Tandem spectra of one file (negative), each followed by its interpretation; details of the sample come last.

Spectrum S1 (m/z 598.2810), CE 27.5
[272.0889:1.00] C10H14N3O6-
[143.0463:0.98] C5H7N2O3-
[128.0356:0.73] C5H6NO3-
[254.0784:0.53] C10H12N3O5-
[598.2810:0.36] C28H44N3O9S- (precursor)
[74.0248:0.22] C2H4NO2-
[99.0565:0.22] C4H7N2O-
[210.0886:0.22] C9H12N3O3-
[179.0463:0.21] C8H7N2O3-
[58.0298:0.14] C2H4NO-
[86.0249:0.11] C3H4NO2-
[146.0460:0.10] C5H8NO4-
[135.0565:0.09] C7H7N2O-
[61.9883:0.07]
[580.2691:0.06] C28H42N3O8S- (loss of H2O)
[325.1837:0.06] C18H29O3S-
[102.0560:0.05] C4H8NO2-
[109.0409:0.04] C5H5N2O-
[185.0563:0.04] C7H9N2O4-
[171.1022:0.04]
[141.0671:0.04] C6H9N2O2-
[87.0563:0.04] C3H7N2O-
[127.0513:0.04] C5H7N2O2-
[145.0615:0.04] C5H9N2O3-
[153.0669:0.04] C7H9N2O2-
[167.0822:0.04] C8H11N2O2-
[469.2360:0.04] C26H33N2O6-
[197.0570:0.04] C8H9N2O4-
[167.0460:0.04] C7H7N2O3-
[97.0407:0.03]
[228.0978:0.03]
[82.0298:0.03]
[170.0341:0.03]
[256.1130:0.03]
[59.0138:0.03]
[100.0040:0.03]
Call: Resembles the [M-H]- spectrum of 14,15-LTC4 (LMFA03020031) (CCCCCC(O)C(C=CC=CC=CCC=CCCCC(=O)O)SCC(N=C(O)CCC(N)C(=O)O)C(O)=NCC(=O)O, m/z 624.2960); the precursor differs by -C2H2. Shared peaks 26, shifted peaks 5. Formula C28H45N3O9S, [M-H]-. Likely change: C2H2 fewer. The link is tentative.

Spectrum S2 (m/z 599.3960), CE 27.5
[289.1813:1.00] C18H25O3-
[307.1918:0.98] C18H27O4-
[291.1971:0.59] C18H27O3-
[325.2022:0.27] C18H29O5-
[245.1915:0.23] C17H25O-
[165.1288:0.20] C11H17O-
[171.1032:0.13] C9H15O3-
[191.1440:0.09] C13H19O-
[125.0974:0.09] C8H13O-
[153.0924:0.09] C9H13O2-
[209.1184:0.07] C12H17O3-
[185.1189:0.06] C10H17O3-
[135.0814:0.05] C9H11O-
[247.2069:0.05] C17H27O-
[95.0502:0.05] C6H7O-
[141.0563:0.05] C7H9O3-
[273.1858:0.04] C18H25O2-
[581.3854:0.04] C36H53O6- (loss of H2O)
[225.1124:0.04]
[563.3752:0.04] C36H51O5- (loss of 2 H2O)
[163.1132:0.04]
[123.0811:0.03]
[207.1027:0.03]
[137.0973:0.03]
[123.0457:0.03]
[292.2012:0.03]
[290.1836:0.03]
[197.1180:0.03]
[83.0507:0.02]
[351.1759:0.02]
[57.0345:0.02]
[97.0662:0.02]
[59.0138:0.02]
[308.1962:0.02]
[173.8097:0.02]
[168.8805:0.02]
Call: Tentative composition C36H55O7-. (p = 0.77).

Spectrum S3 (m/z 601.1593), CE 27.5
[96.9602:1.00] HO4S-
[601.1601:0.73] C26H33O14S- (precursor)
[61.9883:0.22]
[79.9574:0.11]
[59.0138:0.10] C2H3O2-
[111.0090:0.09] C5H3O3-
[565.1935:0.05]
[110.9760:0.05] CH3O4S-
[535.1982:0.04]
[165.0191:0.04] C8H5O4-
[327.1234:0.04]
[71.0138:0.04]
[311.0932:0.04]
[82.9544:0.03]
[326.1157:0.03]
[89.0244:0.03]
[421.0971:0.03]
[101.0244:0.03]
[195.0667:0.03]
[116.9288:0.02]
[180.0427:0.02]
[151.0404:0.02]
[137.0242:0.02]
[315.1234:0.02]
[341.1398:0.01]
[150.0320:0.01]
[225.0775:0.01]
[407.0815:0.01]
[95.9523:0.01]
[583.2233:0.01]
[121.0300:0.01]
[193.0508:0.01]
[85.0295:0.01]
[109.0300:0.01]
[113.0247:0.01]
[312.0999:0.01]
Call: Composition C26H33O14S-; not identified further. (p = 1.00).

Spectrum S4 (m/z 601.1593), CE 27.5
[96.9602:1.00] HO4S-
[601.1601:0.73] C26H33O14S- (precursor)
[61.9883:0.22]
[79.9574:0.11]
[59.0138:0.10] C2H3O2-
[111.0090:0.09] C5H3O3-
[565.1935:0.05]
[110.9760:0.05] CH3O4S-
[535.1982:0.04]
[165.0191:0.04] C8H5O4-
[327.1234:0.04]
[71.0138:0.04]
[311.0932:0.04]
[82.9544:0.03]
[326.1157:0.03]
[89.0244:0.03]
[421.0971:0.03]
[101.0244:0.03]
[195.0667:0.03]
[116.9288:0.02]
[180.0427:0.02]
[151.0404:0.02]
[137.0242:0.02]
[315.1234:0.02]
[341.1398:0.01]
[150.0320:0.01]
[225.0775:0.01]
[407.0815:0.01]
[95.9523:0.01]
[583.2233:0.01]
[121.0300:0.01]
[193.0508:0.01]
[85.0295:0.01]
[109.0300:0.01]
[113.0247:0.01]
[312.0999:0.01]
Call: Composition C26H33O14S-; not identified further. (p = 1.00).

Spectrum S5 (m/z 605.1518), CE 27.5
[283.0250:1.00]
[285.0406:0.86] C15H9O6-
[431.0985:0.69] C21H19O10-
[255.0300:0.48]
[605.1519:0.31] C28H29O15- (precursor)
[430.0909:0.25] C21H18O10-•
[284.0301:0.07]
[227.0350:0.05] C13H7O4-
[183.0453:0.04]
[211.0399:0.03]
[432.1023:0.03]
[213.0551:0.03]
[257.0458:0.03]
[286.0443:0.02]
[69.0849:0.02]
[459.0939:0.02]
[169.0659:0.02]
[256.0349:0.02]
[151.0042:0.02]
[185.0611:0.02]
[159.0454:0.01]
[189.0563:0.01]
[215.0353:0.01]
[229.0502:0.01]
[88.9880:0.01]
[93.0347:0.01]
[117.0350:0.01]
[154.0427:0.01]
[187.0400:0.01]
Call: Ion C28H29O15-, likely [M-H]- of C28H30O15; structure open. Class: Flavonoids. (p = 1.00).
Chance of each structure for C28H30O15 [M-H]-: 6% CC(=O)OCC1OC(Oc2c(-c3ccc(O)cc3)oc3cc(OC4OC(C)C(O)C(O)C4O)cc(O)c3c2=O)C(O)C1O; 5% CC(=O)OC1C(CO)OC(Oc2c(-c3ccc(O)cc3)oc3cc(OC4OC(C)C(O)C(O)C4O)cc(O)c3c2=O)C1O; 4% CC(=O)OCC1(O)COC(Oc2c(-c3ccc(O)cc3)oc3cc(OC4OC(C)C(O)C(O)C4O)cc(O)c3c2=O)C1O; 85% something else

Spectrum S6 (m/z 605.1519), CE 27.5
[283.0250:1.00]
[605.1517:0.53] C28H29O15- (precursor)
[255.0301:0.39]
[430.0909:0.37] C21H18O10-•
[285.0407:0.13] C15H9O6-
[431.0974:0.08] C21H19O10-
[459.0937:0.07] C22H19O11-
[284.0302:0.05]
[183.0452:0.03]
[227.0355:0.03]
[211.0401:0.02]
[151.0037:0.02]
[59.0139:0.02]
[256.0341:0.01]
Call: Ion C28H29O15-, likely [M-H]- of C28H30O15; structure open. Class: Flavonoids. (p = 1.00).
Chance of each structure for C28H30O15 [M-H]-: 6% CC(=O)OCC1OC(Oc2c(-c3ccc(O)cc3)oc3cc(OC4OC(C)C(O)C(O)C4O)cc(O)c3c2=O)C(O)C1O; 5% CC(=O)OC1C(CO)OC(Oc2c(-c3ccc(O)cc3)oc3cc(OC4OC(C)C(O)C(O)C4O)cc(O)c3c2=O)C1O; 4% CC(=O)OCC1(O)COC(Oc2c(-c3ccc(O)cc3)oc3cc(OC4OC(C)C(O)C(O)C4O)cc(O)c3c2=O)C1O; 85% something else

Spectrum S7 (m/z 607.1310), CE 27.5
[59.0139:1.00] C2H3O2-
[253.0356:0.74] C11H9O7-
[121.0297:0.65] C7H5O2-
[103.0039:0.52] C3H3O4-
[130.9989:0.44] C4H3O5-
[87.0089:0.36] C3H3O3-
[71.0139:0.10] C3H3O2-
[99.0089:0.09] C4H3O3-
[101.0246:0.09] C4H5O3-
[135.0300:0.08] C4H7O5-
[73.0295:0.06] C3H5O2-
[89.0247:0.05] C3H5O3-
[119.0503:0.05] C8H7O-
[179.0562:0.05] C6H11O6-
[191.0566:0.04] C7H11O6-
[113.0242:0.04]
[111.0089:0.04]
[461.2188:0.04]
[131.0363:0.03]
Call: Tentative composition C27H27O16-. (p = 0.78).

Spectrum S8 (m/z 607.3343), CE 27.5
[503.3227:1.00] C26H47O9-
[59.0138:0.82] C2H3O2-
[521.3337:0.32] C26H49O10- (loss of C3H2O3)
[359.2808:0.14] C20H39O5-
[71.0139:0.13] C3H3O2-
[85.0295:0.11] C4H5O2-
[101.0245:0.10] C4H5O3-
[113.0246:0.10] C5H5O3-
[61.9882:0.08]
[201.1491:0.07] C11H21O3-
[504.3274:0.07]
[73.0293:0.05] C3H5O2-
[155.1077:0.04] C9H15O2-
[83.0141:0.04]
[563.3416:0.04]
[230.1528:0.03]
[522.3361:0.03]
[97.0296:0.03]
[127.1125:0.03]
[57.0345:0.03]
[455.3074:0.03]
[89.0244:0.02]
[55.0086:0.02]
[399.3835:0.02]
Call: Ion C29H51O13-, likely [M-H]- of C29H52O13; structure open. (p = 0.93).

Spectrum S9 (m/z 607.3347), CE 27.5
[59.0139:1.00] C2H3O2-
[503.3230:0.73] C26H47O9-
[61.9884:0.36]
[71.0140:0.32] C3H3O2-
[521.3339:0.22] C26H49O10- (loss of C3H2O3)
[101.0245:0.16] C4H5O3-
[85.0294:0.16] C4H5O2-
[113.0245:0.12] C5H5O3-
[89.0247:0.11] C3H5O3-
[73.0295:0.10] C3H5O2-
[607.3323:0.09] C29H51O13- (precursor)
[83.0141:0.08] C4H3O2-
[504.3256:0.08]
[88.9882:0.08] C2HO4-
[359.2801:0.07] C20H39O5-
[563.3494:0.07]
[123.0820:0.06] C8H11O-
[111.0088:0.06] C5H3O3-
[57.0344:0.05] C3H5O-
[125.0249:0.05] C6H5O3-
[87.0089:0.04] C3H3O3-
[75.0088:0.04]
[547.3142:0.04]
[357.9857:0.04]
[97.0293:0.04]
[193.0504:0.04]
[362.0204:0.04]
[313.6785:0.03]
[347.2067:0.03]
[590.7275:0.03]
[87.0455:0.03]
[520.6895:0.03]
[99.9080:0.03]
[93.0345:0.03]
[134.0372:0.03]
[353.0417:0.03]
Call: Composition C29H51O13-; not identified further. (p = 0.95).

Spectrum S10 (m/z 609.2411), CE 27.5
[88.9882:1.00] C2HO4-
[89.0246:0.54] C3H5O3-
[447.0932:0.36] C25H15F2NO5-•
[59.0139:0.19] C2H3O2-
[284.0326:0.17]
[60.9931:0.16] CHO3-
[111.0091:0.12]
[285.0406:0.12]
[71.0139:0.11] C3H3O2-
[151.0040:0.07]
[447.1857:0.07]
[180.1040:0.06]
[85.0295:0.06] C4H5O2-
[87.0088:0.05] C3H3O3-
[267.1244:0.05]
[283.0254:0.05]
[101.0244:0.05] C4H5O3-
[119.0350:0.04] C4H7O4-
[299.0185:0.04]
[107.0137:0.04]
[181.1060:0.04]
[113.0247:0.04]
[121.0294:0.04]
[609.2373:0.04] C33H35F2N2O7- (precursor)
[345.1083:0.03]
[313.0359:0.03]
[179.0558:0.03]
[88.0040:0.03]
[315.0517:0.03]
[73.0295:0.02]
[161.0452:0.02]
[61.9883:0.02]
[99.0454:0.02]
[255.0304:0.02]
[135.0455:0.02]
[301.0358:0.02]
Call: Formula only (level 4): C33H36F2N2O7, [M-H]-.

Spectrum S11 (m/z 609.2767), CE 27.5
[283.0251:1.00]
[285.0406:0.88] C15H9O6-
[447.0937:0.83]
[255.0301:0.55]
[549.2566:0.52] C25H41O13- (loss of C2H4O2)
[59.0139:0.38] C2H3O2-
[71.0139:0.33] C3H3O2-
[101.0245:0.24] C4H5O3-
[446.0865:0.24]
[519.1990:0.23]
[89.0246:0.21] C3H5O3-
[284.0317:0.17] C15H8O6-•
[161.0457:0.11] C6H9O5-
[113.0248:0.11] C5H5O3-
[85.0297:0.11] C4H5O2-
[73.0295:0.10] C3H5O2-
[179.0566:0.10] C6H11O6-
[227.0351:0.10] C13H7O4-
[192.0671:0.09]
[119.0351:0.08] C4H7O4-
[489.1022:0.07]
[189.1284:0.07] C13H17O-
[448.0963:0.06]
[387.2003:0.06]
[123.0815:0.05] C8H11O-
[134.0610:0.05]
[207.1386:0.05] C13H19O2-
[125.0244:0.05] C6H5O3-
[327.0508:0.05] C17H11O7-
[211.0399:0.04] C13H7O3-
[286.0434:0.04]
[83.0139:0.04]
[163.1137:0.04]
[550.2585:0.04]
[151.0038:0.04]
[323.0973:0.04]
Call: Ion C27H45O15-, likely [M+CH3COO]- of C25H42O13; structure open. (p = 0.95).

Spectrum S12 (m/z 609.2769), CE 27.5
[549.2562:1.00] C25H41O13- (loss of C2H4O2)
[283.0250:0.77]
[59.0139:0.67] C2H3O2-
[285.0409:0.58] C15H9O6-
[71.0139:0.56] C3H3O2-
[447.0939:0.49]
[101.0245:0.48] C4H5O3-
[255.0298:0.39]
[89.0245:0.37] C3H5O3-
[519.1985:0.31]
[161.0459:0.28] C6H9O5-
[85.0296:0.21] C4H5O2-
[113.0244:0.20] C5H5O3-
[179.0566:0.17] C6H11O6-
[119.0352:0.17] C4H7O4-
[284.0321:0.15] C15H8O6-•
[73.0296:0.14] C3H5O2-
[207.1401:0.14] C13H19O2-
[446.0830:0.14]
[387.2033:0.12] C19H31O8-
[192.0667:0.12]
[189.1286:0.11] C13H17O-
[134.0612:0.10]
[163.1126:0.09] C11H15O-
[323.0974:0.08] C12H19O10-
[125.0242:0.08] C6H5O3-
[123.0818:0.08] C8H11O-
[87.0090:0.07] C3H3O3-
[143.0354:0.06] C6H7O4-
[489.1093:0.06]
[99.0085:0.05] C4H3O3-
[285.0117:0.05]
[227.0350:0.05] C13H7O4-
[131.0345:0.04] C5H7O4-
[550.2588:0.04]
[263.0763:0.04]
Call: Ion C27H45O15-, likely [M+CH3COO]- of C25H42O13; structure open. (p = 0.95).

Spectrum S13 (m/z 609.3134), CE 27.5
[609.3135:1.00] C28H49O14- (precursor)
[59.0138:0.35] C2H3O2-
[71.0139:0.22] C3H3O2-
[447.2618:0.19] C22H39O9-
[89.0245:0.13] C3H5O3-
[101.0246:0.13] C4H5O3-
[113.0247:0.07] C5H5O3-
[85.0296:0.07] C4H5O2-
[73.0296:0.04] C3H5O2-
[83.0140:0.04] C4H3O2-
[61.9883:0.04]
[119.0352:0.03] C4H7O4-
[125.0244:0.03] C6H5O3-
[149.0455:0.02] C5H9O5-
[429.2506:0.02] C22H37O8-
[95.0139:0.02] C5H3O2-
[285.2068:0.02] C16H29O4-
[99.0090:0.02] C4H3O3-
[55.0187:0.01] C3H3O-
[57.0345:0.01]
[88.9881:0.01]
[239.2009:0.01]
[161.0453:0.01]
[55.9346:0.01]
[97.0292:0.01]
[179.0560:0.01]
[203.9526:0.01]
[87.0095:0.01]
Call: Composition C28H49O14-; not identified further. (p = 0.96).

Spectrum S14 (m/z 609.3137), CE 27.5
[609.3134:1.00] C28H49O14- (precursor)
[59.0139:0.35] C2H3O2-
[71.0139:0.19] C3H3O2-
[447.2614:0.17] C22H39O9-
[101.0246:0.13] C4H5O3-
[89.0245:0.10] C3H5O3-
[85.0296:0.07] C4H5O2-
[113.0246:0.06] C5H5O3-
[61.9883:0.06]
[73.0295:0.04] C3H5O2-
[429.2504:0.04] C22H37O8-
[83.0140:0.03] C4H3O2-
[119.0350:0.03] C4H7O4-
[152.0355:0.02]
[505.3397:0.02]
[95.0139:0.02] C5H3O2-
[96.9602:0.02]
[99.0087:0.02] C4H3O3-
[87.0089:0.01] C3H3O3-
[285.2065:0.01] C16H29O4-
[55.0188:0.01] C3H3O-
[57.0344:0.01]
[121.0297:0.01]
[134.0251:0.01]
[161.0449:0.01]
[88.9883:0.01]
[500.6710:0.01]
[72.9930:0.01]
[149.0453:0.01]
[478.6729:0.01]
[125.0242:0.01]
[191.0568:0.01]
[193.0497:0.01]
[209.1183:0.01]
[267.1964:0.01]
[479.1704:0.01]
Call: Composition C28H49O14-; not identified further. (p = 0.96).

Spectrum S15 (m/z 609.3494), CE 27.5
[505.3388:1.00] C26H49O9-
[59.0138:0.98] C2H3O2-
[61.9883:0.38]
[71.0139:0.29] C3H3O2-
[523.3508:0.20] C26H51O10- (loss of C3H2O3)
[101.0246:0.19] C4H5O3-
[89.0246:0.15] C3H5O3-
[447.2225:0.14] C21H35O10-
[85.0296:0.13] C4H5O2-
[113.0247:0.12] C5H5O3-
[73.0295:0.11] C3H5O2-
[465.2712:0.09] C22H41O10-
[361.2950:0.09] C20H41O5-
[57.0345:0.07] C3H5O-
[88.9882:0.07] C2HO4-
[87.0088:0.06] C3H3O3-
[83.0139:0.06] C4H3O2-
[99.0090:0.05] C4H3O3-
[149.0452:0.05] C5H9O5-
[565.3610:0.05] C28H53O11- (loss of CO2)
[95.0139:0.04] C5H3O2-
[119.0352:0.04]
[506.3441:0.04]
[507.2779:0.04]
[125.0246:0.04]
[161.0457:0.04]
[111.0088:0.03]
[201.1492:0.03]
[97.0298:0.03]
[359.2821:0.03]
[315.2546:0.03]
[82.9543:0.02]
[134.0378:0.02]
[171.1401:0.02]
[87.0450:0.02]
[75.0089:0.02]
Call: Composition C29H53O13-; not identified further. (p = 0.95).

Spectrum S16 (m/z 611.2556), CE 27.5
[59.0138:1.00] C2H3O2-
[449.2025:0.95] C20H33O11-
[269.1398:0.54] C14H21O5-
[431.1923:0.41] C20H31O10-
[89.0246:0.37] C3H5O3-
[88.9882:0.36] C2HO4-
[71.0139:0.33] C3H3O2-
[251.1293:0.31] C14H19O4-
[611.2560:0.29] C26H43O16- (precursor)
[151.0040:0.27]
[207.1393:0.26] C13H19O2-
[209.1183:0.25] C12H17O3-
[135.0452:0.24] C8H7O2-
[287.0562:0.23] C15H11O6-
[101.0246:0.21] C4H5O3-
[99.0451:0.19] C5H7O2-
[449.1069:0.15]
[113.0247:0.11] C5H5O3-
[85.0299:0.10] C4H5O2-
[119.0353:0.09] C4H7O4-
[75.0088:0.08] C2H3O3-
[83.0138:0.07] C4H3O2-
[225.1498:0.06] C13H21O3-
[60.9931:0.05] CHO3-
[161.0457:0.05] C6H9O5-
[450.2066:0.05]
[189.1292:0.04] C13H17O-
[73.0295:0.04] C3H5O2-
[193.0507:0.04]
[313.0942:0.04]
[125.0249:0.04]
[205.0504:0.03]
[107.0141:0.03]
[311.1513:0.03]
[179.0558:0.03]
[93.0347:0.03]
Call: Composition C26H43O16-; not identified further. (p = 0.98).

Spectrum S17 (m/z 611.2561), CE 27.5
[611.2552:1.00] C26H43O16- (precursor)
[59.0139:0.98] C2H3O2-
[227.1292:0.41] C12H19O4-
[89.0246:0.33] C3H5O3-
[71.0139:0.29] C3H3O2-
[341.1092:0.26] C12H21O11-
[287.1509:0.24] C14H23O6-
[101.0247:0.15] C4H5O3-
[113.0247:0.15] C5H5O3-
[225.1498:0.14] C13H21O3-
[119.0352:0.11] C4H7O4-
[269.1402:0.09] C14H21O5-
[179.0559:0.08] C6H11O6-
[193.0512:0.08] C10H9O4-
[85.0296:0.07] C4H5O2-
[593.2498:0.06]
[209.1186:0.05] C12H17O3-
[431.1940:0.05] C20H31O10-
[83.0139:0.04] C4H3O2-
[161.0451:0.04]
[134.0372:0.04]
[449.2001:0.03]
[194.0560:0.03]
[383.1190:0.03]
[95.0138:0.03]
[143.0351:0.03]
[73.0295:0.02]
[207.1385:0.02]
[87.0089:0.02]
[341.1533:0.02]
[131.0349:0.02]
[125.0246:0.02]
[341.0702:0.02]
[158.9391:0.01]
[190.0270:0.01]
[323.0988:0.01]
Call: Composition C26H43O16-; not identified further. (p = 0.98).

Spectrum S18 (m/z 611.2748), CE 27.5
[611.2742:1.00] C27H47O13S- (precursor)
[80.9653:0.53] HO3S-
[225.0076:0.17] C6H9O7S-
[94.9810:0.14] CH3O3S-
[164.9869:0.12] C4H5O5S-
[79.9576:0.12]
[71.0140:0.07] C3H3O2-
[148.9912:0.05] C4H5O4S-
[78.9861:0.04] CH3O2S-
[152.9863:0.04] C3H5O5S-
[87.0088:0.04] C3H3O3-
[101.0245:0.04] C4H5O3-
[125.0247:0.03] C6H5O3-
[59.0138:0.03] C2H3O2-
[134.9759:0.03] C3H3O4S-
[61.9883:0.03]
[299.0437:0.03] C9H15O9S-
[73.0295:0.02] C3H5O2-
[106.9811:0.02] C2H3O3S-
[206.9968:0.02] C6H7O6S-
[85.0297:0.02] C4H5O2-
[122.9754:0.02] C2H3O4S-
[223.1348:0.01]
[72.0822:0.01]
[229.9061:0.01]
[442.8428:0.01]
[454.8430:0.01]
Call: Ion C27H47O13S-, likely [M-H]- of C27H48O13S; structure open. (p = 0.92).

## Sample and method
Study organism: Aconitum carmichaelii
Mass spectrometer: Q Exactive
Project: Reference metabolome of Aconitum carmichaelii, several tissues, redundant spectra removed
